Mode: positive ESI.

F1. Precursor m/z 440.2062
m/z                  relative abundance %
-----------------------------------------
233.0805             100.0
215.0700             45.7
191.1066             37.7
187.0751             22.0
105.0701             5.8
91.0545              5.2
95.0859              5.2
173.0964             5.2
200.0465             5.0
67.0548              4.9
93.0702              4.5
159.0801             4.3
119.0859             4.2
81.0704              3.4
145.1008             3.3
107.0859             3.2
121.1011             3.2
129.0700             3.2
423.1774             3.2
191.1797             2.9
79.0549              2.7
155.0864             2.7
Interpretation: Best ion formula, uncertain: C25H30NO6+. Energy setting: 27.5.
Peak assignments: 233.0805 = C13H13O4+; 215.0700 = C13H11O3+; 191.1066 = C12H15O2+; 187.0751 = C12H11O2+; 173.0964 = C12H13O+; 159.0801 = C11H11O+; 119.0859 = C9H11+; 105.0701 = C8H9+; 95.0859 = C7H11+; 93.0702 = C7H9+; 91.0545 = C7H7+; 67.0548 = C5H7+

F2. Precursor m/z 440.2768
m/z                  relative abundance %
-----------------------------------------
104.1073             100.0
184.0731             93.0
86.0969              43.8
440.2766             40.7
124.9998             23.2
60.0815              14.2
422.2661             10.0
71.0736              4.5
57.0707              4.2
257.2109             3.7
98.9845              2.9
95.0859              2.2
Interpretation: Level 3: LPC 12:0 | C20H42NO7P | [M+H]+. Energy setting: 27.5.
Peak assignments: 440.2766 = precursor; 422.2661 = C20H41NO6P+ (H2O lost); 184.0731 = C5H15NO4P+; 124.9998 = C2H6O4P+; 104.1073 = C5H14NO+; 86.0969 = C5H12N+; 60.0815 = C3H10N+; 57.0707 = C4H9+

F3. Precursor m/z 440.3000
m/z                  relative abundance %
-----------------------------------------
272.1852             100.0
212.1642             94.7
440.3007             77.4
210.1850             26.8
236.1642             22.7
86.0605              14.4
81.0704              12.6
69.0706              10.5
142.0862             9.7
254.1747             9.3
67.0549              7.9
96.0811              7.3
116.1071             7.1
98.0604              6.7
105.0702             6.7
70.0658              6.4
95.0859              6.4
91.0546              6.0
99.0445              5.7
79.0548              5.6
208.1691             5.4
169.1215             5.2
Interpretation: The ion is C24H42NO6+. Energy setting: 27.5.
Peak assignments: 440.3007 = precursor; 272.1852 = C14H26NO4+; 254.1747 = C14H24NO3+; 236.1642 = C14H22NO2+; 212.1642 = C12H22NO2+; 210.1850 = C13H24NO+; 208.1691 = C13H22NO+; 142.0862 = C7H12NO2+; 116.1071 = C6H14NO+; 105.0702 = C8H9+; 99.0445 = C5H7O2+; 98.0604 = C5H8NO+; 96.0811 = C6H10N+; 95.0859 = C7H11+; 91.0546 = C7H7+; 86.0605 = C4H8NO+; 81.0704 = C6H9+; 79.0548 = C6H7+; 70.0658 = C4H8N+; 69.0706 = C5H9+; 67.0549 = C5H7+

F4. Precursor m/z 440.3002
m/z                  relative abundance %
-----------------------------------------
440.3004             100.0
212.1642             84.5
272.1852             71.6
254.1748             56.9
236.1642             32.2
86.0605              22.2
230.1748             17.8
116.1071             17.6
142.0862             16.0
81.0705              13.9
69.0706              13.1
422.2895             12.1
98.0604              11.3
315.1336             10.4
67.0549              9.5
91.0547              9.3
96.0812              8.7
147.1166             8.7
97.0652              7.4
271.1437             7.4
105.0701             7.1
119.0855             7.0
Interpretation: The ion is C24H42NO6+. Energy setting: 27.5.
Peak assignments: 440.3004 = precursor; 422.2895 = C24H40NO5+ (H2O lost); 272.1852 = C14H26NO4+; 254.1748 = C14H24NO3+; 236.1642 = C14H22NO2+; 230.1748 = C12H24NO3+; 212.1642 = C12H22NO2+; 147.1166 = C11H15+; 142.0862 = C7H12NO2+; 119.0855 = C9H11+; 116.1071 = C6H14NO+; 105.0701 = C8H9+; 98.0604 = C5H8NO+; 97.0652 = C6H9O+; 96.0812 = C6H10N+; 91.0547 = C7H7+; 86.0605 = C4H8NO+; 81.0705 = C6H9+; 69.0706 = C5H9+; 67.0549 = C5H7+

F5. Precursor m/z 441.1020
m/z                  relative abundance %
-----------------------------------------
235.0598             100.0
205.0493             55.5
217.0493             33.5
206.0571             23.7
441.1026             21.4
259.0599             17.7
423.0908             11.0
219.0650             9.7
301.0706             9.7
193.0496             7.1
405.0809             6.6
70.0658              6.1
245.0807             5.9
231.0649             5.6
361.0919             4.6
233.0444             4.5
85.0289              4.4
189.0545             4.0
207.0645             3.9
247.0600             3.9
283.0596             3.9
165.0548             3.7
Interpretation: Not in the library, but it fragments like Isobiflorin (Cc1cc(=O)c2c(O)cc(O)c(C3OC(CO)C(O)C(O)C3O)c2o1) offset by +86.0004 = +C3H2O3. Formula C19H20O12, [M+H]+. Treat the relationship as a lead only. Energy setting: 27.5.
Peak assignments: 441.1026 = precursor; 405.0809 = C19H17O10+ (2 H2O lost); 301.0706 = C16H13O6+; 259.0599 = C14H11O5+; 247.0600 = C13H11O5+; 245.0807 = C14H13O4+; 235.0598 = C12H11O5+; 233.0444 = C12H9O5+; 231.0649 = C13H11O4+; 219.0650 = C12H11O4+; 217.0493 = C12H9O4+; 207.0645 = C11H11O4+; 206.0571 = C11H10O4+•; 205.0493 = C11H9O4+; 193.0496 = C10H9O4+; 189.0545 = C11H9O3+; 165.0548 = C9H9O3+

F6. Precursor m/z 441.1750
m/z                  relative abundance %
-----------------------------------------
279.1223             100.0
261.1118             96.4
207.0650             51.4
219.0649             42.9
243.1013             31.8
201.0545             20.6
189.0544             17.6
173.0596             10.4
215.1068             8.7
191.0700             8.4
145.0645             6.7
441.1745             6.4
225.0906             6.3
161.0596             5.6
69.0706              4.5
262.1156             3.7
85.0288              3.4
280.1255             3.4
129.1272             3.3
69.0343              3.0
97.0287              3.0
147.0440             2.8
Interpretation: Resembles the [M+H]+ spectrum of sec-o-Glucosylhamaudol (Cc1cc(=O)c2c(O)c3c(cc2o1)OC(C)(C)C(OC1OC(CO)C(O)C(O)C1O)C3, m/z 439.1599); the precursor differs by +H2. Ion C21H29O10+, neutral C21H28O10. The formula is firmer than the structure. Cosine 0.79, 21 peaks. Energy setting: 27.5.
Peak assignments: 441.1745 = precursor; 279.1223 = C15H19O5+; 261.1118 = C15H17O4+; 243.1013 = C15H15O3+; 219.0649 = C12H11O4+; 215.1068 = C14H15O2+; 207.0650 = C11H11O4+; 201.0545 = C12H9O3+; 191.0700 = C11H11O3+; 189.0544 = C11H9O3+; 97.0287 = C5H5O2+; 85.0288 = C4H5O2+; 69.0706 = C5H9+; 69.0343 = C4H5O+

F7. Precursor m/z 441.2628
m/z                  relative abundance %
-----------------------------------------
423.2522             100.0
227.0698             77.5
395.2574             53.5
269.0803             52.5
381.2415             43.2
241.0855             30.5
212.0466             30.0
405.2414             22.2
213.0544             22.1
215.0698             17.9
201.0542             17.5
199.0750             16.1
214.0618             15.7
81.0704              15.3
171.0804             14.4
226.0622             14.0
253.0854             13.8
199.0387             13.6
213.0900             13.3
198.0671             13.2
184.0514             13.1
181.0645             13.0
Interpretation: The ion is C27H37O5+. Energy setting: 27.5.
Peak assignments: 423.2522 = C27H35O4+ (H2O lost); 405.2414 = C27H33O3+ (2 H2O lost); 395.2574 = C26H35O3+ (CH2O2 lost); 381.2415 = C25H33O3+ (C2H4O2 lost); 269.0803 = C16H13O4+; 253.0854 = C16H13O3+; 241.0855 = C15H13O3+; 227.0698 = C14H11O3+; 226.0622 = C14H10O3+•; 215.0698 = C13H11O3+; 214.0618 = C13H10O3+•; 213.0544 = C13H9O3+; 212.0466 = C13H8O3+•; 201.0542 = C12H9O3+; 199.0750 = C13H11O2+; 199.0387 = C12H7O3+; 198.0671 = C13H10O2+•; 184.0514 = C12H8O2+•; 181.0645 = C13H9O+; 171.0804 = C12H11O+; 81.0704 = C6H9+

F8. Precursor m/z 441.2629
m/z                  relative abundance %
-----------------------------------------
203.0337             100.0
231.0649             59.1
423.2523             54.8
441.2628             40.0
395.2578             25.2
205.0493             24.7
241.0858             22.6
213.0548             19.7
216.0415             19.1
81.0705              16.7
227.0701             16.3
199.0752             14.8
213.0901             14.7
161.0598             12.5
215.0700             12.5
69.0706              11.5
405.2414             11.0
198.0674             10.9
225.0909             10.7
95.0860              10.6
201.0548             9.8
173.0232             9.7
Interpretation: The ion is C27H37O5+. Energy setting: 27.5.
Peak assignments: 441.2628 = precursor; 423.2523 = C27H35O4+ (H2O lost); 405.2414 = C27H33O3+ (2 H2O lost); 395.2578 = C26H35O3+ (CH2O2 lost); 241.0858 = C15H13O3+; 231.0649 = C13H11O4+; 227.0701 = C14H11O3+; 225.0909 = C15H13O2+; 216.0415 = C12H8O4+•; 215.0700 = C13H11O3+; 213.0548 = C13H9O3+; 205.0493 = C11H9O4+; 203.0337 = C11H7O4+; 201.0548 = C12H9O3+; 199.0752 = C13H11O2+; 198.0674 = C13H10O2+•; 161.0598 = C10H9O2+; 95.0860 = C7H11+; 81.0705 = C6H9+; 69.0706 = C5H9+

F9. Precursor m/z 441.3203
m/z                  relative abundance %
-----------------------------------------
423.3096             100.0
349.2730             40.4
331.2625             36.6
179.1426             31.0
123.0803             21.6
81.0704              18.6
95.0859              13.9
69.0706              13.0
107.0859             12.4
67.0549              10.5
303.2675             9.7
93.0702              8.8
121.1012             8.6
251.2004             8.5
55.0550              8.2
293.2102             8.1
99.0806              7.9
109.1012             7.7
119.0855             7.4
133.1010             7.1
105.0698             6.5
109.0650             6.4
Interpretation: Likely formula C25H44O6 ([M+H]+, ion C25H45O6+). Energy setting: 27.5.
Peak assignments: 423.3096 = C25H43O5+ (H2O lost); 349.2730 = C22H37O3+ (C3H8O3 lost); 331.2625 = C22H35O2+; 303.2675 = C21H35O+; 251.2004 = C16H27O2+; 179.1426 = C12H19O+; 133.1010 = C10H13+; 123.0803 = C8H11O+; 121.1012 = C9H13+; 119.0855 = C9H11+; 109.1012 = C8H13+; 109.0650 = C7H9O+; 107.0859 = C8H11+; 105.0698 = C8H9+; 99.0806 = C6H11O+; 95.0859 = C7H11+; 93.0702 = C7H9+; 81.0704 = C6H9+; 69.0706 = C5H9+; 67.0549 = C5H7+; 55.0550 = C4H7+
Possible structures for C25H44O6 [M+H]+ (probability): 2,3-dihydroxypropyl (Z)-9,10-diacetyloctadec-9-enoate, CCCCCCCCC(C(C)=O)=C(CCCCCCCC(=O)OCC(O)CO)C(C)=O: 0.11; other: 0.89

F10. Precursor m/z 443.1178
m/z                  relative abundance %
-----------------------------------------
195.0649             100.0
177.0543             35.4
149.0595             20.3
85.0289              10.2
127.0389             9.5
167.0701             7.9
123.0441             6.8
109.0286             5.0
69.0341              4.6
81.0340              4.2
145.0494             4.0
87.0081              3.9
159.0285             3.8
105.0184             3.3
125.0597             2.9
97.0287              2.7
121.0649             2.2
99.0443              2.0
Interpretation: The ion is C19H23O12+. Energy setting: 27.5.
Peak assignments: 195.0649 = C10H11O4+; 177.0543 = C10H9O3+; 167.0701 = C9H11O3+; 149.0595 = C9H9O2+; 145.0494 = C6H9O4+; 127.0389 = C6H7O3+; 123.0441 = C7H7O2+; 109.0286 = C6H5O2+; 85.0289 = C4H5O2+; 81.0340 = C5H5O+; 69.0341 = C4H5O+

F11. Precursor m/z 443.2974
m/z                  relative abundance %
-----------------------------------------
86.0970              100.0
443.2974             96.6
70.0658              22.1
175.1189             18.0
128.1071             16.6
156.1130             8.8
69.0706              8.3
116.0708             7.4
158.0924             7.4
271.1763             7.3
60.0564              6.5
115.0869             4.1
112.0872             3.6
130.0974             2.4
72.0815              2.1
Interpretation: Likely formula C20H38N6O5 ([M+H]+, ion C20H39N6O5+). Energy setting: 27.5.
Peak assignments: 443.2974 = precursor; 271.1763 = C12H23N4O3+; 175.1189 = C6H15N4O2+; 158.0924 = C6H12N3O2+; 156.1130 = C7H14N3O+; 128.1071 = C7H14NO+; 116.0708 = C5H10NO2+; 115.0869 = C5H11N2O+; 86.0970 = C5H12N+; 70.0658 = C4H8N+; 69.0706 = C5H9+
Possible structures for C20H38N6O5 [M+H]+ (probability): Leupeptin acid, CC(=O)NC(CC(C)C)C(=O)NC(CC(C)C)C(=O)NC(CCCN=C(N)N)C(=O)O: 0.30; other: 0.70

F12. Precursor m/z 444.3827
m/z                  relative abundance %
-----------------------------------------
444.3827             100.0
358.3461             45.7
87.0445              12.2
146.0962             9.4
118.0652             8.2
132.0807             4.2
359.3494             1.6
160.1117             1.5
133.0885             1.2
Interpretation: The ion is C29H50NO2+. Energy setting: 27.5.
Peak assignments: 444.3827 = precursor; 358.3461 = C25H44N+ (C4H6O2 lost); 146.0962 = C10H12N+; 132.0807 = C9H10N+; 118.0652 = C8H8N+; 87.0445 = C4H7O2+

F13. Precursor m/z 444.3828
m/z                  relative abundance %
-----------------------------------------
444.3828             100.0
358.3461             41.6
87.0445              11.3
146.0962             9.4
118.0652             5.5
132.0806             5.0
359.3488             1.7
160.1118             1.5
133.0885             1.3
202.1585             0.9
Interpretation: The ion is C29H50NO2+. Energy setting: 27.5.
Peak assignments: 444.3828 = precursor; 358.3461 = C25H44N+ (C4H6O2 lost); 146.0962 = C10H12N+; 132.0806 = C9H10N+; 118.0652 = C8H8N+; 87.0445 = C4H7O2+

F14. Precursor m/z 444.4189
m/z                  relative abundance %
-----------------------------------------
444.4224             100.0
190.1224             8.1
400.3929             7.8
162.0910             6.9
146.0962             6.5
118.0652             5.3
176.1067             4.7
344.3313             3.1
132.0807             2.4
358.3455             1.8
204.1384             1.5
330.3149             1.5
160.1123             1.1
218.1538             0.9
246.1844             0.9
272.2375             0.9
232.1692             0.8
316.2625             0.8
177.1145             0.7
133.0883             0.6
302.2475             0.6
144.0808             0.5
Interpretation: The ion is C30H54NO+. Energy setting: 27.5.
Peak assignments: 444.4224 = precursor; 400.3929 = C28H50N+ (C2H4O lost); 344.3313 = C24H42N+; 330.3149 = C23H40N+; 302.2475 = C20H32NO+; 272.2375 = C19H30N+; 232.1692 = C15H22NO+; 218.1538 = C14H20NO+; 204.1384 = C13H18NO+; 190.1224 = C12H16NO+; 176.1067 = C11H14NO+; 162.0910 = C10H12NO+; 160.1123 = C11H14N+; 146.0962 = C10H12N+; 144.0808 = C10H10N+; 132.0807 = C9H10N+; 118.0652 = C8H8N+

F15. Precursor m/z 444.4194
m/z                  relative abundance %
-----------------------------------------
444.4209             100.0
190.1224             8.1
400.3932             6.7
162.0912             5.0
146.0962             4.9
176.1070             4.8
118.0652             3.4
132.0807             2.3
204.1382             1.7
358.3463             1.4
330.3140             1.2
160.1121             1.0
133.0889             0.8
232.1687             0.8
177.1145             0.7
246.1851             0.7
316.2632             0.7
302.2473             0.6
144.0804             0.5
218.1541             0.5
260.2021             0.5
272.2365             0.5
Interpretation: The ion is C30H54NO+. Energy setting: 27.5.
Peak assignments: 444.4209 = precursor; 400.3932 = C28H50N+ (C2H4O lost); 358.3463 = C25H44N+ (C5H10O lost); 316.2632 = C21H34NO+; 302.2473 = C20H32NO+; 260.2021 = C17H26NO+; 246.1851 = C16H24NO+; 218.1541 = C14H20NO+; 204.1382 = C13H18NO+; 190.1224 = C12H16NO+; 176.1070 = C11H14NO+; 162.0912 = C10H12NO+; 160.1121 = C11H14N+; 146.0962 = C10H12N+; 144.0804 = C10H10N+; 132.0807 = C9H10N+; 118.0652 = C8H8N+

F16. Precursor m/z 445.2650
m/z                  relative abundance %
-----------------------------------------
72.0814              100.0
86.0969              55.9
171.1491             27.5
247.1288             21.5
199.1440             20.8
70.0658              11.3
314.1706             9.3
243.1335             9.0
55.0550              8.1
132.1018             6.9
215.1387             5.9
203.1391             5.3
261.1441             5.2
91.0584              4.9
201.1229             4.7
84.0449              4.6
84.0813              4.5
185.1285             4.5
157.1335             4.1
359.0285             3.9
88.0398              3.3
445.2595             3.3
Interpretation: Likely formula C20H36N4O7 ([M+H]+, ion C20H37N4O7+). Energy setting: 27.5.
Peak assignments: 314.1706 = C14H24N3O5+; 261.1441 = C11H21N2O5+; 247.1288 = C10H19N2O5+; 243.1335 = C11H19N2O4+; 215.1387 = C10H19N2O3+; 203.1391 = C9H19N2O3+; 201.1229 = C9H17N2O3+; 199.1440 = C10H19N2O2+; 185.1285 = C9H17N2O2+; 171.1491 = C9H19N2O+; 157.1335 = C8H17N2O+; 132.1018 = C6H14NO2+; 86.0969 = C5H12N+; 84.0813 = C5H10N+; 84.0449 = C4H6NO+; 72.0814 = C4H10N+; 70.0658 = C4H8N+; 55.0550 = C4H7+
Possible structures for C20H36N4O7 [M+H]+ (probability): CCC(C)C(NC(=O)C(CC(=O)O)NC(=O)C(NC(=O)C(N)C(C)C)C(C)C)C(=O)O (in silico): 0.09; CCC(C)C(NC(=O)C(NC(=O)C(N)C(C)C)C(C)C)C(=O)NC(CC(=O)O)C(=O)O: 0.06; CC(C)CC(NC(=O)C(CC(=O)O)NC(=O)C(NC(=O)C(N)C(C)C)C(C)C)C(=O)O (in silico): 0.05; other: 0.80

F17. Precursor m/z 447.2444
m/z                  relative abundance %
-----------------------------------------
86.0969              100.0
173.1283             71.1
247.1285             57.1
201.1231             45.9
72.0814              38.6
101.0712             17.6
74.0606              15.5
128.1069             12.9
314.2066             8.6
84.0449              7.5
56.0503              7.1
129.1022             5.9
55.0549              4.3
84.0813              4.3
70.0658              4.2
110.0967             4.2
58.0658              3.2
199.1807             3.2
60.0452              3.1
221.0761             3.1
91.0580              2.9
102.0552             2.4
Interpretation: Likely formula C19H34N4O8 ([M+H]+, ion C19H35N4O8+). Energy setting: 27.5.
Peak assignments: 314.2066 = C15H28N3O4+; 247.1285 = C10H19N2O5+; 201.1231 = C9H17N2O3+; 173.1283 = C8H17N2O2+; 129.1022 = C6H13N2O+; 128.1069 = C7H14NO+; 110.0967 = C7H12N+; 101.0712 = C4H9N2O+; 86.0969 = C5H12N+; 84.0813 = C5H10N+; 84.0449 = C4H6NO+; 74.0606 = C3H8NO+; 72.0814 = C4H10N+; 70.0658 = C4H8N+; 56.0503 = C3H6N+; 55.0549 = C4H7+

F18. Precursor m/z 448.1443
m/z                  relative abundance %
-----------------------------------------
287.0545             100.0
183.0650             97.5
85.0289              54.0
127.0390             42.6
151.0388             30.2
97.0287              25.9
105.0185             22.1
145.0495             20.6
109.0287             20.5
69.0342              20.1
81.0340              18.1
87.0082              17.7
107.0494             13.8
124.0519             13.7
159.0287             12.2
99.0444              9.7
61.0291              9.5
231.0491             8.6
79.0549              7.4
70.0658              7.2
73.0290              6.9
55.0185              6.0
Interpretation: The ion is C18H26NO12+. Energy setting: 27.5.
Peak assignments: 287.0545 = C15H11O6+; 183.0650 = C9H11O4+; 159.0287 = C6H7O5+; 151.0388 = C8H7O3+; 145.0495 = C6H9O4+; 127.0390 = C6H7O3+; 124.0519 = C7H8O2+•; 109.0287 = C6H5O2+; 107.0494 = C7H7O+; 105.0185 = C3H5O4+; 99.0444 = C5H7O2+; 97.0287 = C5H5O2+; 87.0082 = C3H3O3+; 85.0289 = C4H5O2+; 81.0340 = C5H5O+; 79.0549 = C6H7+; 73.0290 = C3H5O2+; 69.0342 = C4H5O+; 61.0291 = C2H5O2+; 55.0185 = C3H3O+

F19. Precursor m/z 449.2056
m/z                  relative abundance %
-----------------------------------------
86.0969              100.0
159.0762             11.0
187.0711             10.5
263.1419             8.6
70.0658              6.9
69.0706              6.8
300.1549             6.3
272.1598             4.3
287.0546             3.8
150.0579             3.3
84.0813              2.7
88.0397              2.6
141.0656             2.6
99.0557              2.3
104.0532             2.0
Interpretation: Likely formula C18H32N4O7S ([M+H]+, ion C18H33N4O7S+). Class: Polypeptides. Energy setting: 27.5.
Peak assignments: 300.1549 = C13H22N3O5+; 272.1598 = C12H22N3O4+; 263.1419 = C11H23N2O3S+; 187.0711 = C7H11N2O4+; 159.0762 = C6H11N2O3+; 86.0969 = C5H12N+; 70.0658 = C4H8N+; 69.0706 = C5H9+

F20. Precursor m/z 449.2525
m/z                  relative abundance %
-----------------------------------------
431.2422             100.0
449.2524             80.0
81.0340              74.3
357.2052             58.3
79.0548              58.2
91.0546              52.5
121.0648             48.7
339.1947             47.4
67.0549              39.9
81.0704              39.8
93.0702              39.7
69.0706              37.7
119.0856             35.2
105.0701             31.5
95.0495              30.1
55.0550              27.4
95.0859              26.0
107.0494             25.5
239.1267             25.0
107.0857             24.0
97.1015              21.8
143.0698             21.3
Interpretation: The ion is C25H37O7+. Energy setting: 27.5.
Peak assignments: 449.2524 = precursor; 431.2422 = C25H35O6+ (H2O lost); 357.2052 = C22H29O4+ (C3H8O3 lost); 339.1947 = C22H27O3+; 143.0698 = C7H11O3+; 121.0648 = C8H9O+; 119.0856 = C9H11+; 107.0857 = C8H11+; 107.0494 = C7H7O+; 105.0701 = C8H9+; 97.1015 = C7H13+; 95.0859 = C7H11+; 95.0495 = C6H7O+; 93.0702 = C7H9+; 91.0546 = C7H7+; 81.0704 = C6H9+; 81.0340 = C5H5O+; 79.0548 = C6H7+; 69.0706 = C5H9+; 67.0549 = C5H7+; 55.0550 = C4H7+

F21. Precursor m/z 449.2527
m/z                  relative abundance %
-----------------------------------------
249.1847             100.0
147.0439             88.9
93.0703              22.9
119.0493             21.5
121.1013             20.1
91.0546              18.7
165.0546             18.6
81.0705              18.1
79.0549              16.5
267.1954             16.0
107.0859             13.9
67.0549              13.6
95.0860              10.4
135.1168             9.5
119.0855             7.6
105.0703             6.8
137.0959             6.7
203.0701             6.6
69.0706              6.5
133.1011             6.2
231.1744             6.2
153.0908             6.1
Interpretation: Likely formula C25H36O7 ([M+H]+, ion C25H37O7+). Energy setting: 27.5.
Peak assignments: 267.1954 = C16H27O3+; 249.1847 = C16H25O2+; 231.1744 = C16H23O+; 203.0701 = C12H11O3+; 165.0546 = C9H9O3+; 153.0908 = C9H13O2+; 147.0439 = C9H7O2+; 137.0959 = C9H13O+; 135.1168 = C10H15+; 133.1011 = C10H13+; 121.1013 = C9H13+; 119.0855 = C9H11+; 119.0493 = C8H7O+; 107.0859 = C8H11+; 105.0703 = C8H9+; 95.0860 = C7H11+; 93.0703 = C7H9+; 91.0546 = C7H7+; 81.0705 = C6H9+; 79.0549 = C6H7+; 69.0706 = C5H9+; 67.0549 = C5H7+

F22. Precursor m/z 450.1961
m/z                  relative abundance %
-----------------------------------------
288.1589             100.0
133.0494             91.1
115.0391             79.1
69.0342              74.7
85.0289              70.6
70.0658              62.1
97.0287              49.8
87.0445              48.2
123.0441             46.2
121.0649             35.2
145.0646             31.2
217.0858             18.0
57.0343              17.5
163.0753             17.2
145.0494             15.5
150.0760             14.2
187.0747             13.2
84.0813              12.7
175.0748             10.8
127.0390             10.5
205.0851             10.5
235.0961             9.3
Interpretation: The ion is C19H32NO11+. Class: Phenols. Energy setting: 27.5.
Peak assignments: 288.1589 = C17H22NO3+; 235.0961 = C13H15O4+; 217.0858 = C13H13O3+; 187.0747 = C12H11O2+; 175.0748 = C11H11O2+; 163.0753 = C10H11O2+; 150.0760 = C5H12NO4+; 145.0646 = C10H9O+; 145.0494 = C6H9O4+; 133.0494 = C5H9O4+; 127.0390 = C6H7O3+; 123.0441 = C7H7O2+; 121.0649 = C8H9O+; 115.0391 = C5H7O3+; 97.0287 = C5H5O2+; 87.0445 = C4H7O2+; 85.0289 = C4H5O2+; 69.0342 = C4H5O+; 57.0343 = C3H5O+

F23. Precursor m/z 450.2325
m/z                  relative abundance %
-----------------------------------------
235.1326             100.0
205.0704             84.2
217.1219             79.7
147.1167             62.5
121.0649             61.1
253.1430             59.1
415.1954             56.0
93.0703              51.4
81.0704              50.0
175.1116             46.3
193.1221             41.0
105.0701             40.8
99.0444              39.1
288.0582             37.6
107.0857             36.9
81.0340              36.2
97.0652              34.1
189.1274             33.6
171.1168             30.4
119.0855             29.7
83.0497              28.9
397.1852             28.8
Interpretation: Likely formula C20H32O10 ([M+NH4]+, ion C20H36NO10+). Energy setting: 27.5.
Peak assignments: 415.1954 = C20H31O9+ (H2O + NH3 lost); 397.1852 = C20H29O8+ (2 H2O + NH3 lost); 253.1430 = C14H21O4+; 235.1326 = C14H19O3+; 217.1219 = C14H17O2+; 205.0704 = C8H13O6+; 193.1221 = C12H17O2+; 189.1274 = C13H17O+; 175.1116 = C12H15O+; 171.1168 = C13H15+; 147.1167 = C11H15+; 121.0649 = C8H9O+; 119.0855 = C9H11+; 107.0857 = C8H11+; 105.0701 = C8H9+; 99.0444 = C5H7O2+; 97.0652 = C6H9O+; 93.0703 = C7H9+; 83.0497 = C5H7O+; 81.0704 = C6H9+; 81.0340 = C5H5O+

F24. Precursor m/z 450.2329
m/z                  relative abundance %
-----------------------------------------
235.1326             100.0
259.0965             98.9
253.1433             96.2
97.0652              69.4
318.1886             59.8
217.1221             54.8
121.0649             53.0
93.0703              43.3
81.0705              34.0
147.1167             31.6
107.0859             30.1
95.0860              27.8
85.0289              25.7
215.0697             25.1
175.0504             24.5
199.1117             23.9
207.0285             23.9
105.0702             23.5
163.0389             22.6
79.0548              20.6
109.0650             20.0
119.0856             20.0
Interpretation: Likely formula C20H32O10 ([M+NH4]+, ion C20H36NO10+). Energy setting: 27.5.
Peak assignments: 253.1433 = C14H21O4+; 235.1326 = C14H19O3+; 217.1221 = C14H17O2+; 215.0697 = C13H11O3+; 207.0285 = C10H7O5+; 199.1117 = C14H15O+; 163.0389 = C9H7O3+; 147.1167 = C11H15+; 121.0649 = C8H9O+; 119.0856 = C9H11+; 109.0650 = C7H9O+; 107.0859 = C8H11+; 105.0702 = C8H9+; 97.0652 = C6H9O+; 95.0860 = C7H11+; 93.0703 = C7H9+; 85.0289 = C4H5O2+; 81.0705 = C6H9+; 79.0548 = C6H7+

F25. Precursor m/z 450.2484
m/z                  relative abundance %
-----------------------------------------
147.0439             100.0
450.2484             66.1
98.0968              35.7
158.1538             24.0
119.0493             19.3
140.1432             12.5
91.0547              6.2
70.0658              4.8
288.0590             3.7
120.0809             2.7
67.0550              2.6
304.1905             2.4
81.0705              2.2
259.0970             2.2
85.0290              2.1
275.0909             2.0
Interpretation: Likely formula C24H35NO7 ([M+H]+, ion C24H36NO7+). Energy setting: 27.5.
Peak assignments: 450.2484 = precursor; 158.1538 = C9H20NO+; 147.0439 = C9H7O2+; 140.1432 = C9H18N+; 119.0493 = C8H7O+; 98.0968 = C6H12N+; 91.0547 = C7H7+; 70.0658 = C4H8N+

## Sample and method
Study organism: Coriandrum sativum
Mass spectrometer: Q Exactive
Study: Reference metabolome of Coriandrum sativum, several tissues, redundant spectra removed
